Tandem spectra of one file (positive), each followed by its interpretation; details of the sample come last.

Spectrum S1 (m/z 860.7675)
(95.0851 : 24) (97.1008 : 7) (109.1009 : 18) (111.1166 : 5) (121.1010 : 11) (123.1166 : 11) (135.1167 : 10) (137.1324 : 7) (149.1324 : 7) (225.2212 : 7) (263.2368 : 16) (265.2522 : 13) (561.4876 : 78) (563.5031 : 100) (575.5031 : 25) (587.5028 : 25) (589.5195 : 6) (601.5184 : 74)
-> [M+NH4]+ of TG 51:3, C54H98O6 (rule-based lipid annotation). tR 27.3 min.
Annotated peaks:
- 601.5184 C39H69O4+
- 589.5195 C38H69O4+
- 587.5028 C38H67O4+
- 575.5031 C37H67O4+
- 563.5031 C36H67O4+
- 561.4876 C36H65O4+
- 265.2522 C18H33O+
- 263.2368 C18H31O+
- 225.2212 C15H29O+
- 149.1324 C11H17+
- 137.1324 C10H17+
- 135.1167 C10H15+
- 123.1166 C9H15+
- 121.1010 C9H13+
- 111.1166 C8H15+
- 109.1009 C8H13+
- 97.1008 C7H13+
- 95.0851 C7H11+

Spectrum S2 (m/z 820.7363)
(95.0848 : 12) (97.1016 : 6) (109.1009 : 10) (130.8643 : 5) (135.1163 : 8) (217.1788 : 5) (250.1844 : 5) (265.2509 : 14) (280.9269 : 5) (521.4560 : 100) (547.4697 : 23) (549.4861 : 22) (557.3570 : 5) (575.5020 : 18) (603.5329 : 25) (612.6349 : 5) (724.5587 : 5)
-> triacylglycerol; TG 48:2; C51H94O6; [M+NH4]+. tR 27.0 min.
Annotated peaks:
- 603.5329 C39H71O4+
- 575.5020 C37H67O4+
- 549.4861 C35H65O4+
- 547.4697 C35H63O4+
- 521.4560 C33H61O4+
- 217.1788 C12H25O3+
- 135.1163 C10H15+
- 109.1009 C8H13+
- 97.1016 C7H13+
- 95.0848 C7H11+

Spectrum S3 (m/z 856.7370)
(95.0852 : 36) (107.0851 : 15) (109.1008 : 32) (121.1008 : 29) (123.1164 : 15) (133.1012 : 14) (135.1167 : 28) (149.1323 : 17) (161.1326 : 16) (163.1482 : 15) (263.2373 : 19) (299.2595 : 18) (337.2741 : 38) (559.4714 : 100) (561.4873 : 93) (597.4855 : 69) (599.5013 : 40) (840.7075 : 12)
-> Level 3: TG 51:5 | C54H94O6 | [M+NH4]+. tR 26.5 min.
Annotated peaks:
- 840.7075 C53H94NO6+ loss of CH4
- 599.5013 C39H67O4+
- 597.4855 C39H65O4+
- 561.4873 C36H65O4+
- 559.4714 C36H63O4+
- 337.2741 C21H37O3+
- 299.2595 C21H33N+•
- 263.2373 C18H31O+
- 163.1482 C12H19+
- 161.1326 C12H17+
- 149.1323 C11H17+
- 135.1167 C10H15+
- 133.1012 C10H13+
- 123.1164 C9H15+
- 121.1008 C9H13+
- 109.1008 C8H13+
- 107.0851 C8H11+
- 95.0852 C7H11+

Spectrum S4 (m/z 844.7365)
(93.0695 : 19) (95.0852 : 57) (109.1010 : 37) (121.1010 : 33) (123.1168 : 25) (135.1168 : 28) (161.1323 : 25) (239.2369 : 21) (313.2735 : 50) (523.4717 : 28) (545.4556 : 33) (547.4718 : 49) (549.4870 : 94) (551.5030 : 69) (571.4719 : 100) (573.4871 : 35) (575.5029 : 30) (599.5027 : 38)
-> [M+NH4]+ of TG 50:4, C53H94O6 (rule-based lipid annotation). tR 26.8 min.
Annotated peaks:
- 599.5027 C39H67O4+
- 575.5029 C37H67O4+
- 573.4871 C37H65O4+
- 571.4719 C37H63O4+
- 551.5030 C35H67O4+
- 549.4870 C35H65O4+
- 547.4718 C35H63O4+
- 545.4556 C35H61O4+
- 523.4717 C33H63O4+
- 313.2735 C19H37O3+
- 239.2369 C16H31O+
- 161.1323 C12H17+
- 135.1168 C10H15+
- 123.1168 C9H15+
- 121.1010 C9H13+
- 109.1010 C8H13+
- 95.0852 C7H11+
- 93.0695 C7H9+

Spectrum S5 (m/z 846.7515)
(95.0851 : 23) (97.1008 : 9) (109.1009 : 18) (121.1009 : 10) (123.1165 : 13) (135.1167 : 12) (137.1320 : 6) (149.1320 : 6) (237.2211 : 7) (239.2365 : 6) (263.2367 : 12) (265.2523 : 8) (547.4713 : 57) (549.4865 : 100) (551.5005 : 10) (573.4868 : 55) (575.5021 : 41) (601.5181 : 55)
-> triacylglycerol; TG 50:3; C53H96O6; [M+NH4]+. tR 27.1 min.
Annotated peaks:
- 601.5181 C39H69O4+
- 575.5021 C37H67O4+
- 573.4868 C37H65O4+
- 551.5005 C35H67O4+
- 549.4865 C35H65O4+
- 547.4713 C35H63O4+
- 265.2523 C18H33O+
- 263.2367 C18H31O+
- 239.2365 C16H31O+
- 237.2211 C16H29O+
- 149.1320 C11H17+
- 137.1320 C10H17+
- 135.1167 C10H15+
- 123.1165 C9H15+
- 121.1009 C9H13+
- 109.1009 C8H13+
- 97.1008 C7H13+
- 95.0851 C7H11+

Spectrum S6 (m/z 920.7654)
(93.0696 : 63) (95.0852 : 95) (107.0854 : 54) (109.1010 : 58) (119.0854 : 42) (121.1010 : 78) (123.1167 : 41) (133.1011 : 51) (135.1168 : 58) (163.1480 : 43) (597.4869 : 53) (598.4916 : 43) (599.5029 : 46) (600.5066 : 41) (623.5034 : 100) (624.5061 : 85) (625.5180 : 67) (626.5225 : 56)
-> Lipid: TG 56:8 (C59H98O6, [M+NH4]+). Sum composition; the individual chains are not resolved. tR 26.4 min.
Annotated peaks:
- 625.5180 C41H69O4+
- 623.5034 C41H67O4+
- 599.5029 C39H67O4+
- 597.4869 C39H65O4+
- 163.1480 C12H19+
- 135.1168 C10H15+
- 133.1011 C10H13+
- 123.1167 C9H15+
- 121.1010 C9H13+
- 119.0854 C9H11+
- 109.1010 C8H13+
- 107.0854 C8H11+
- 95.0852 C7H11+
- 93.0696 C7H9+

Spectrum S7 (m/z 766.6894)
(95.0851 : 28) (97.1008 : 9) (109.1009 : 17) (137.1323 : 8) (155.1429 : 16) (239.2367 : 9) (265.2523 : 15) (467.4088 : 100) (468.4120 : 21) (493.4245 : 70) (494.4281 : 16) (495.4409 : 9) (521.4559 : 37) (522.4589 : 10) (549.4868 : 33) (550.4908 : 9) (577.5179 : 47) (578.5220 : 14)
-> [M+NH4]+ of TG 44:1, C47H88O6 (rule-based lipid annotation). Sum composition; the individual chains are not resolved. tR 26.4 min.
Annotated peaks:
- 577.5179 C37H69O4+
- 549.4868 C35H65O4+
- 521.4559 C33H61O4+
- 495.4409 C31H59O4+
- 493.4245 C31H57O4+
- 467.4088 C29H55O4+
- 265.2523 C18H33O+
- 239.2367 C16H31O+
- 155.1429 C10H19O+
- 137.1323 C10H17+
- 109.1009 C8H13+
- 97.1008 C7H13+
- 95.0851 C7H11+

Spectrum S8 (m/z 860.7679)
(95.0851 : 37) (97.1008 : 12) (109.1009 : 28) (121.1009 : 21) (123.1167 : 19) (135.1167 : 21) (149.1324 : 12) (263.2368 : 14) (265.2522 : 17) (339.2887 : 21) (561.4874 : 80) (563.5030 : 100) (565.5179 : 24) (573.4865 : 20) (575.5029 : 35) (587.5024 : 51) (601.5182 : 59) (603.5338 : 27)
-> [M+NH4]+ of TG 51:3, C54H98O6 (rule-based lipid annotation). tR 27.4 min.
Annotated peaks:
- 603.5338 C39H71O4+
- 601.5182 C39H69O4+
- 587.5024 C38H67O4+
- 575.5029 C37H67O4+
- 573.4865 C37H65O4+
- 565.5179 C36H69O4+
- 563.5030 C36H67O4+
- 561.4874 C36H65O4+
- 339.2887 C21H39O3+
- 265.2522 C18H33O+
- 263.2368 C18H31O+
- 149.1324 C11H17+
- 135.1167 C10H15+
- 123.1167 C9H15+
- 121.1009 C9H13+
- 109.1009 C8H13+
- 97.1008 C7H13+
- 95.0851 C7H11+

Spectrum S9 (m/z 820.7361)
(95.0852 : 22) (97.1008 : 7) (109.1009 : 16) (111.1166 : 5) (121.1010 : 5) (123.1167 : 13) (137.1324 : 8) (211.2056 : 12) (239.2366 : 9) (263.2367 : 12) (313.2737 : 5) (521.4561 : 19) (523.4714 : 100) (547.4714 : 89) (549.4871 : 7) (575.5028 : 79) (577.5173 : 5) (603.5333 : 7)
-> Level 3: TG 48:2 | C51H94O6 | [M+NH4]+. tR 27.1 min.
Annotated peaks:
- 603.5333 C39H71O4+
- 577.5173 C37H69O4+
- 575.5028 C37H67O4+
- 549.4871 C35H65O4+
- 547.4714 C35H63O4+
- 523.4714 C33H63O4+
- 521.4561 C33H61O4+
- 313.2737 C19H37O3+
- 263.2367 C18H31O+
- 239.2366 C16H31O+
- 211.2056 C14H27O+
- 137.1324 C10H17+
- 123.1167 C9H15+
- 121.1010 C9H13+
- 111.1166 C8H15+
- 109.1009 C8H13+
- 97.1008 C7H13+
- 95.0852 C7H11+

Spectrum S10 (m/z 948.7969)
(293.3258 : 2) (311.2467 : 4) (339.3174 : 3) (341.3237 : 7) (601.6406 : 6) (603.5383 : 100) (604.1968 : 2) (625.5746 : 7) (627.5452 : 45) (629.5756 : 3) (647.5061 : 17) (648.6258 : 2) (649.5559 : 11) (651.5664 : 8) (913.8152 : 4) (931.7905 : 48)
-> Composition C61H106NO6+; not identified further. Class: Glycerolipids. (p = 1.00). tR 27.3 min.
Annotated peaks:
- 649.5559 C44H73O3+
- 625.5746 C39H77O5+
- 603.5383 C42H69NO+•

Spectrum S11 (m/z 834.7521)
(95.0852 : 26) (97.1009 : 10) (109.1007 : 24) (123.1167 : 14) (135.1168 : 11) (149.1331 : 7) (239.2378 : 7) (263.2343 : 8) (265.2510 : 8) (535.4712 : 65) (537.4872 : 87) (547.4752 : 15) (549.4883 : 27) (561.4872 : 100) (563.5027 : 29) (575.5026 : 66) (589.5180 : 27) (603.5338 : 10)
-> Level 3: TG 49:2 | C52H96O6 | [M+NH4]+. tR 27.2 min.
Annotated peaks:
- 603.5338 C39H71O4+
- 589.5180 C38H69O4+
- 575.5026 C37H67O4+
- 563.5027 C36H67O4+
- 561.4872 C36H65O4+
- 549.4883 C35H65O4+
- 537.4872 C34H65O4+
- 535.4712 C34H63O4+
- 149.1331 C11H17+
- 135.1168 C10H15+
- 123.1167 C9H15+
- 109.1007 C8H13+
- 97.1009 C7H13+
- 95.0852 C7H11+

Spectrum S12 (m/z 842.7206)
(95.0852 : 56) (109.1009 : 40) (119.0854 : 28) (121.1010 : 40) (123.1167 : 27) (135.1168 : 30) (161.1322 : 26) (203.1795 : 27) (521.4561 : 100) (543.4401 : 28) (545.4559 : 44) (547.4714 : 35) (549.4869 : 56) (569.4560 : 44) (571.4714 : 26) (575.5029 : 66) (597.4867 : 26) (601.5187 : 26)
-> Lipid: TG 50:5 (C53H92O6, [M+NH4]+). tR 26.4 min.
Annotated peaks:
- 601.5187 C39H69O4+
- 597.4867 C39H65O4+
- 575.5029 C37H67O4+
- 571.4714 C37H63O4+
- 569.4560 C37H61O4+
- 549.4869 C35H65O4+
- 547.4714 C35H63O4+
- 545.4559 C35H61O4+
- 543.4401 C35H59O4+
- 521.4561 C33H61O4+
- 203.1795 C15H23+
- 161.1322 C12H17+
- 135.1168 C10H15+
- 123.1167 C9H15+
- 121.1010 C9H13+
- 119.0854 C9H11+
- 109.1009 C8H13+
- 95.0852 C7H11+

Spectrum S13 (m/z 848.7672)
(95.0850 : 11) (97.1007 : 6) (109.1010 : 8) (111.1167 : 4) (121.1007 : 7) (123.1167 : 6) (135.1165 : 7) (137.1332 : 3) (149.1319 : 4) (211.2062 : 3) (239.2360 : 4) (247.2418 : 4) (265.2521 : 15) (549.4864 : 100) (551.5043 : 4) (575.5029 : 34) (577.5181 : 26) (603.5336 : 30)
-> Lipid: TG 50:2 (C53H98O6, [M+NH4]+). tR 27.4 min.
Annotated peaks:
- 603.5336 C39H71O4+
- 577.5181 C37H69O4+
- 575.5029 C37H67O4+
- 549.4864 C35H65O4+
- 265.2521 C18H33O+
- 239.2360 C16H31O+
- 149.1319 C11H17+
- 135.1165 C10H15+
- 123.1167 C9H15+
- 121.1007 C9H13+
- 111.1167 C8H15+
- 109.1010 C8H13+
- 97.1007 C7H13+
- 95.0850 C7H11+

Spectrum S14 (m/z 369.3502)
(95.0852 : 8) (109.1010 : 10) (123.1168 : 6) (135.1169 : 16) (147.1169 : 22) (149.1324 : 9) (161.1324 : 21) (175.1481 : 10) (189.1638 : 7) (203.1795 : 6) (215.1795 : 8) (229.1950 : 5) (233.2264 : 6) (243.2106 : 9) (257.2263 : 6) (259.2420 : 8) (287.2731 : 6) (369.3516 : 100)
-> Composition C27H45+; not identified further. Class: Steroids and steroid derivatives. (p = 1.00). tR 27.5 min.
Annotated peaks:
- 369.3516 precursor
- 287.2731 C21H35+ loss of C6H10
- 259.2420 C19H31+
- 257.2263 C19H29+
- 243.2106 C18H27+
- 233.2264 C17H29+
- 229.1950 C17H25+
- 215.1795 C16H23+
- 203.1795 C15H23+
- 189.1638 C14H21+
- 175.1481 C13H19+
- 161.1324 C12H17+
- 149.1324 C11H17+
- 147.1169 C11H15+
- 135.1169 C10H15+
- 123.1168 C9H15+
- 109.1010 C8H13+
- 95.0852 C7H11+

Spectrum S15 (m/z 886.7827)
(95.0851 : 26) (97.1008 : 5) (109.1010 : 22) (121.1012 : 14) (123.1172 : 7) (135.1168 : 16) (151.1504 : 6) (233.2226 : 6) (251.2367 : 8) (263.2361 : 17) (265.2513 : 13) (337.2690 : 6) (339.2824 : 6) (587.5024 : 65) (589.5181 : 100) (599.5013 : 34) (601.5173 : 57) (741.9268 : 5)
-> triacylglycerol; TG 53:4; C56H100O6; [M+NH4]+. tR 27.3 min.
Annotated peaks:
- 601.5173 C39H69O4+
- 599.5013 C39H67O4+
- 589.5181 C38H69O4+
- 587.5024 C38H67O4+
- 265.2513 C18H33O+
- 263.2361 C18H31O+
- 251.2367 C17H31O+
- 135.1168 C10H15+
- 123.1172 C9H15+
- 121.1012 C9H13+
- 109.1010 C8H13+
- 97.1008 C7H13+
- 95.0851 C7H11+

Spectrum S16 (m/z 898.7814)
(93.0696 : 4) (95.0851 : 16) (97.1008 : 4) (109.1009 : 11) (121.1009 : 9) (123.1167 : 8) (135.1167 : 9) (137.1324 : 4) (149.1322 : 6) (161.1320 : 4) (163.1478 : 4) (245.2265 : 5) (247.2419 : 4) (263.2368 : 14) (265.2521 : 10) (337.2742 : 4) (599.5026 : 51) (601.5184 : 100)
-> Lipid: TG 54:5 (C57H100O6, [M+NH4]+). tR 27.1 min.
Annotated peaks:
- 601.5184 C39H69O4+
- 599.5026 C39H67O4+
- 337.2742 C21H37O3+
- 265.2521 C18H33O+
- 263.2368 C18H31O+
- 245.2265 C18H29+
- 163.1478 C12H19+
- 149.1322 C11H17+
- 137.1324 C10H17+
- 135.1167 C10H15+
- 123.1167 C9H15+
- 121.1009 C9H13+
- 109.1009 C8H13+
- 95.0851 C7H11+

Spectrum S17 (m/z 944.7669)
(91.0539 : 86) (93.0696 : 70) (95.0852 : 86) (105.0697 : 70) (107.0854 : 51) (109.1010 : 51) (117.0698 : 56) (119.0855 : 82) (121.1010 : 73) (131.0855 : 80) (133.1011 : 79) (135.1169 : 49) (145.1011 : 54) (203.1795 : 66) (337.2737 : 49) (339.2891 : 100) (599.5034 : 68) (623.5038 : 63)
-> Lipid: TG 58:10 (C61H98O6, [M+NH4]+). tR 26.5 min.
Annotated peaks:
- 623.5038 C41H67O4+
- 599.5034 C39H67O4+
- 339.2891 C21H39O3+
- 337.2737 C21H37O3+
- 203.1795 C15H23+
- 145.1011 C11H13+
- 135.1169 C10H15+
- 133.1011 C10H13+
- 131.0855 C10H11+
- 121.1010 C9H13+
- 119.0855 C9H11+
- 117.0698 C9H9+
- 109.1010 C8H13+
- 107.0854 C8H11+
- 105.0697 C8H9+
- 95.0852 C7H11+
- 93.0696 C7H9+
- 91.0539 C7H7+

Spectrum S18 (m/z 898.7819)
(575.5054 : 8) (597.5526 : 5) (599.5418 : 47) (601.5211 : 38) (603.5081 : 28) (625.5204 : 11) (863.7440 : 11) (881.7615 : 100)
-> triacylglycerol; TG 54:5; C57H100O6; [M+NH4]+. tR 27.2 min.
Annotated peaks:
- 881.7615 C57H101O6+ loss of NH3
- 625.5204 C41H69O4+

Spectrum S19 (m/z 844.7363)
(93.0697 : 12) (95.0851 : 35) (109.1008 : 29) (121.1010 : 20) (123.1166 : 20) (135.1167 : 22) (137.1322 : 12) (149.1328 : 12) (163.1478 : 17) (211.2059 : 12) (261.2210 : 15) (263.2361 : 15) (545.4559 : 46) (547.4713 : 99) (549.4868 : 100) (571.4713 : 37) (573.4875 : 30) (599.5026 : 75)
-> [M+NH4]+ of TG 50:4, C53H94O6 (rule-based lipid annotation). tR 26.7 min.
Annotated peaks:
- 599.5026 C39H67O4+
- 573.4875 C37H65O4+
- 571.4713 C37H63O4+
- 549.4868 C35H65O4+
- 547.4713 C35H63O4+
- 545.4559 C35H61O4+
- 263.2361 C18H31O+
- 261.2210 C18H29O+
- 211.2059 C14H27O+
- 163.1478 C12H19+
- 149.1328 C11H17+
- 137.1322 C10H17+
- 135.1167 C10H15+
- 123.1166 C9H15+
- 121.1010 C9H13+
- 109.1008 C8H13+
- 95.0851 C7H11+
- 93.0697 C7H9+

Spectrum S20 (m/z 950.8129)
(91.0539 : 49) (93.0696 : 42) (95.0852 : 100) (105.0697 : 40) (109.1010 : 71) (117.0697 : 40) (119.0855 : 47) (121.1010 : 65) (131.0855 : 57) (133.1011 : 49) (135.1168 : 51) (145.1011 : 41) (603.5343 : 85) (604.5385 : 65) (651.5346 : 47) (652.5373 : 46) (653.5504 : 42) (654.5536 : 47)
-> Composition C61H108NO6+; not identified further. Class: Glycerolipids. (p = 1.00). tR 27.5 min.
Annotated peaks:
- 653.5504 C43H73O4+
- 651.5346 C43H71O4+
- 603.5343 C39H71O4+
- 145.1011 C11H13+
- 135.1168 C10H15+
- 133.1011 C10H13+
- 131.0855 C10H11+
- 121.1010 C9H13+
- 119.0855 C9H11+
- 117.0697 C9H9+
- 109.1010 C8H13+
- 105.0697 C8H9+
- 95.0852 C7H11+
- 93.0696 C7H9+
- 91.0539 C7H7+

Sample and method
Species: Homo sapiens
Material: plasma
Extract: modified Folch chloroform/methanol
Method: LC-MS positive mode, Orbitrap Velos, CSH column
Study: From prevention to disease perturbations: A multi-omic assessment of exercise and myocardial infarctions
